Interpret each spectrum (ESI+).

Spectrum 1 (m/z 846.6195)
78.9993 : 9
111.1247 : 7
121.1013 : 7 C9H13+
125.1307 : 7 C9H17+
146.8855 : 7
169.1552 : 7
177.1586 : 8
184.0726 : 21
207.2048 : 7
214.0794 : 10
225.1098 : 9 C12H17O4+
228.0510 : 9 C9H10NO6+
247.2408 : 13 C18H31+
265.2484 : 11
321.2831 : 7
339.2901 : 16 C21H39O3+
387.7856 : 7
397.3727 : 13
410.3607 : 13 C25H48NO3+
438.2665 : 8
450.0337 : 7
470.3899 : 8
477.3292 : 11
529.1140 : 8
588.2791 : 7
594.1611 : 7
660.8915 : 7
661.6111 : 100 C43H81O4+
662.6136 : 49
663.6171 : 21
678.4421 : 7
699.0735 : 7
727.8116 : 7
752.9611 : 8
761.8726 : 7
787.0862 : 7
Annotation: Lipid: PS 40:1 (C46H88NO10P, [M+H]+). Sum composition; the individual chains are not resolved. RT 137 s.

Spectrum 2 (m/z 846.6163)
109.1016 : 6 C8H13+
121.1010 : 6 C9H13+
123.0891 : 5
149.1369 : 5
155.0065 : 5
178.1257 : 6
184.0697 : 10
218.1969 : 5
219.0611 : 5 C5H16O7P+
247.2484 : 6
265.2445 : 6
291.1721 : 6
296.1180 : 5
305.3177 : 5 C22H41+
335.0665 : 5
341.2991 : 5
352.2817 : 9 C21H38NO3+
357.1331 : 5 C20H21O6+
371.1749 : 5 C22H28O3P+
375.0837 : 5
397.3724 : 12
411.3605 : 5 C29H47O+
432.2080 : 5
445.3107 : 5 C31H41O2+
471.7101 : 5
476.2453 : 5
477.3349 : 5 C25H50O6P+
564.3588 : 5
605.5459 : 6 C39H73O4+
624.6111 : 5 C43H78NO+
626.3262 : 5
661.6098 : 100 C43H81O4+
661.6960 : 8
662.6104 : 46
663.6188 : 7
698.1122 : 5
Annotation: Lipid: PS 40:1 (C46H88NO10P, [M+H]+). RT 140 s.

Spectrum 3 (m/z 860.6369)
95.0866 : 9
97.1053 : 8
109.1024 : 6
121.1008 : 7 C9H13+
125.1364 : 8
126.1313 : 6
149.1346 : 6
155.1065 : 7 C9H15O2+
161.1313 : 6 C12H17+
184.0713 : 10
185.0794 : 7 C9H13O4+
192.9026 : 6
239.0502 : 8
265.2494 : 14
322.8564 : 9
339.2940 : 7
340.2902 : 17
341.3066 : 6
352.2878 : 8
353.9814 : 6
411.3872 : 6
412.4185 : 8
420.4089 : 7
424.3766 : 14 C26H50NO3+
443.3293 : 6
497.6810 : 6
538.4510 : 7
579.5331 : 7 C37H71O4+
667.1054 : 7
675.1954 : 7
675.6248 : 100 C44H83O4+
676.6309 : 48
677.6339 : 12
677.7545 : 7
679.6624 : 7 C44H87O4+
733.0558 : 6
Annotation: Level 3: PS 41:1 | C47H90NO10P | [M+H]+. RT 208 s.

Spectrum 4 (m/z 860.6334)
95.0884 : 13
109.1017 : 10 C8H13+
136.1124 : 13 C9H14N+
155.0070 : 10
169.0389 : 13
184.0749 : 47
199.0294 : 12
211.0800 : 12 C7H15O7+
247.2456 : 10
256.9524 : 12
263.0743 : 10
265.2550 : 10
299.8855 : 12
305.8806 : 11
352.2858 : 11 C21H38NO3+
363.8925 : 14
371.2552 : 11
373.2226 : 12 C19H33O7+
385.1907 : 10
411.3835 : 13 C26H51O3+
425.3752 : 15 C30H49O+
477.0133 : 10
545.9391 : 12
558.1294 : 11
606.7764 : 11
607.3788 : 10
615.5430 : 11
665.3446 : 10
673.5818 : 11
675.6252 : 100 C44H83O4+
676.5483 : 10 C41H74NO6+
676.6310 : 47
677.6390 : 18
706.4031 : 12
780.6799 : 11
851.6821 : 11
Annotation: [M+H]+ of PS 41:1, C47H90NO10P (rule-based lipid annotation). RT 382 s.

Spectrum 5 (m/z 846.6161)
95.0849 : 6 C7H11+
97.1013 : 5 C7H13+
111.1140 : 11
124.9974 : 7
153.0904 : 5 C9H13O2+
155.0064 : 6
165.1642 : 6 C12H21+
179.1804 : 5 C13H23+
184.0730 : 55
185.0691 : 5
223.9720 : 5
226.1578 : 5
244.1416 : 6
265.2506 : 15 C18H33O+
279.2289 : 6 C18H31O2+
305.3224 : 5
341.2952 : 5
352.2859 : 13 C21H38NO3+
355.0701 : 5
357.0542 : 5
397.3633 : 7 C25H49O3+
410.4344 : 5 C27H56NO+
411.3611 : 6 C29H47O+
429.0854 : 6
434.1358 : 6
497.9421 : 5
510.3180 : 6 C24H49NO8P+
592.5971 : 7
652.0147 : 6
659.5895 : 7
661.6115 : 100 C43H81O4+
661.7059 : 6
662.6161 : 46
663.6104 : 9
703.6709 : 6
710.9911 : 6
Annotation: Lipid: PS 40:1 (C46H88NO10P, [M+H]+). Only the total of carbons and double bonds is known. RT 385 s.

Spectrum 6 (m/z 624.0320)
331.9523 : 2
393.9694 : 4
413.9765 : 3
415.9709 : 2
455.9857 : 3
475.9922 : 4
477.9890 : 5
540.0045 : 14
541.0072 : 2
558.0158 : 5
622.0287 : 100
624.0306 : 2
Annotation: Unassigned. RT 386 s.

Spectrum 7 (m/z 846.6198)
95.0827 : 6
106.0480 : 7
123.1170 : 7 C9H15+
135.1194 : 6
139.1134 : 5
149.1390 : 6
153.1273 : 6 C10H17O+
155.0123 : 6
173.0188 : 6
184.0708 : 100
185.0731 : 9
218.9963 : 6
243.1673 : 7
265.2491 : 15
275.1980 : 6 C18H27O2+
284.8125 : 8
335.2666 : 6
339.2799 : 7
352.2798 : 13
381.3655 : 6
397.3659 : 14 C25H49O3+
409.3840 : 6 C30H49+
444.9458 : 6
463.8127 : 9
498.7675 : 6
571.7398 : 6
582.3828 : 6
606.5464 : 6 C38H72NO4+
657.5844 : 6 C43H77O4+
659.5876 : 8
660.6237 : 7
661.3762 : 6
661.6091 : 85 C43H81O4+
662.6141 : 55 C39H85NO4P+
663.6122 : 41
738.5331 : 6
Annotation: [M+H]+ of PS 40:1, C46H88NO10P (rule-based lipid annotation). Sum composition; the individual chains are not resolved. RT 387 s.

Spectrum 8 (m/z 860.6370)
109.1047 : 10
111.1163 : 8 C8H15+
121.0994 : 4
125.0020 : 5
136.1243 : 4
141.1632 : 5 C10H21+
151.1523 : 5
155.0136 : 5
173.0165 : 4
173.0792 : 5 C8H13O4+
184.0726 : 28
190.9091 : 4
211.2218 : 5
265.2497 : 12 C18H33O+
331.1887 : 4
337.3479 : 5 C23H45O+
339.2884 : 9 C21H39O3+
339.3267 : 4 C22H43O2+
340.2893 : 7
341.3179 : 4 C25H41+
352.2820 : 5 C21H38NO3+
353.3296 : 5
397.1584 : 4
424.3763 : 7 C26H50NO3+
440.0878 : 5
574.9869 : 4
578.3773 : 5 C29H57NO8P+
590.6207 : 4 C40H80NO+
653.9207 : 5
661.6154 : 5 C43H81O4+
669.1044 : 4
673.6063 : 7
675.6279 : 100 C44H83O4+
676.6291 : 64 C40H87NO4P+
677.6313 : 15
733.4869 : 4
Annotation: PS 41:1, C47H90NO10P, [M+H]+; phosphatidylserine by its class-specific fragments. Only the total of carbons and double bonds is known. RT 398 s.

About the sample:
Acquired on: maXis
Study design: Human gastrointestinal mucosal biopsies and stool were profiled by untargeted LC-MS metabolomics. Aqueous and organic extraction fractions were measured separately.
Run type: blank
Method: organic extract, maXis
Data set: Human dataset
MassIVE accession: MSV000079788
